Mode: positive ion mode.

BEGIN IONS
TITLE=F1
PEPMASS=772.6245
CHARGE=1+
184.0727 100
507.9057 10
101.1236 10
185.1268 10
86.0993 9
314.3043 9 C19H40NO2+
472.2733 9
185.0740 9
382.8123 8
445.1212 8
484.7272 8
539.1691 8
98.9822 7
132.9878 7
459.0609 7
650.3295 7
397.9176 7
589.8988 7
END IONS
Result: Lipid: PC O-36:2 (C44H86NO7P, [M+H]+). RT = 6.6 min

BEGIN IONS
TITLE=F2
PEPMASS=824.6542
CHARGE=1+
184.0716 100
763.5798 19
824.6526 18 C48H91NO7P+ (precursor)
185.0769 14
822.6347 14
473.0257 13
766.5728 13 C44H81NO7P+
708.5040 12 C41H73O7P+•
316.7729 10
109.0992 10
386.9857 10
757.5253 10
335.0054 10
258.0274 10
501.9427 9
291.1043 9
326.9369 9
463.2449 9
END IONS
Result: Level 3: PC O-40:4 | C48H90NO7P | [M+H]+. Sum composition; the individual chains are not resolved. RT = 10.2 min

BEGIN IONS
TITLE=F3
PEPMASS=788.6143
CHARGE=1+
184.0720 100
185.0750 26
784.5983 13
788.6234 12 C44H87NO8P+ (precursor)
155.9681 11 CH3NO6P+
601.5157 10
371.2405 10
601.6267 10 C42H81O+
135.0036 10
226.9481 10
148.0135 9
146.9079 9
457.0402 9
282.3123 9
355.0091 9
233.0254 9
310.8075 8
352.2875 8
END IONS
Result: Lipid: PC 36:1 (C44H86NO8P, [M+H]+). RT = 12.4 min

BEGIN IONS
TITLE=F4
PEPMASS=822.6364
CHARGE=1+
184.0717 100
820.6248 21
782.5573 14
104.1079 12 C5H14NO+
74.9279 12
225.2617 12
291.9662 11
118.0177 11
793.5676 10
822.6345 10 C48H89NO7P+ (precursor)
194.9949 10
234.1160 9
483.9573 9
497.8311 9
180.9207 9
218.1109 9
330.2917 9
171.1599 9
END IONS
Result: Lipid: PC O-40:5 (C48H88NO7P, [M+H]+). RT = 7.4 min

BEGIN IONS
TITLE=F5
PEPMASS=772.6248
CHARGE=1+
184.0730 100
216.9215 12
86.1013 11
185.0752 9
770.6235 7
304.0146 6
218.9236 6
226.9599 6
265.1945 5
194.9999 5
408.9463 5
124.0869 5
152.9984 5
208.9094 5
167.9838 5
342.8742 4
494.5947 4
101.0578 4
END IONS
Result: [M+H]+ of PC O-36:2, C44H86NO7P (rule-based lipid annotation). RT = 10.7 min

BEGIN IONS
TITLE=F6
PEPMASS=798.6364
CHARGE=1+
184.0731 100
185.0739 23
796.6091 21
361.2877 15
239.9831 15
523.4614 14
319.9719 13
364.2865 13 C22H38NO3+
679.1628 13
207.9963 13
794.5082 13
466.2184 12
366.1405 12
410.7968 12
270.9746 12
459.2815 12
734.9991 12
312.9628 11
END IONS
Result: [M+H]+ of PC O-38:3, C46H88NO7P (rule-based lipid annotation). RT = 7.0 min

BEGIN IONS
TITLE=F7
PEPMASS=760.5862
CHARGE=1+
184.0720 100
760.5826 37 C42H83NO8P+ (precursor)
216.9182 36
758.6247 22
286.0898 15
413.8459 12
579.8046 12
227.1669 12 C16H21N+•
408.7539 12
356.7838 12
362.9203 12
237.9955 12
184.8164 11
395.1160 11
218.9213 11
226.9545 11
441.0467 11
752.8942 11
END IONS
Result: [M+H]+ of PC 34:1, C42H82NO8P (rule-based lipid annotation). RT = 12.1 min

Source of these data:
Sample origin: Homo sapiens
Mass spectrometer: maXis
Sample metadata: material: mouth rinse; method: C18 reversed-phase, positive ESI, maXis qTOF
Project: Cross Sectional CF Sputum Samples
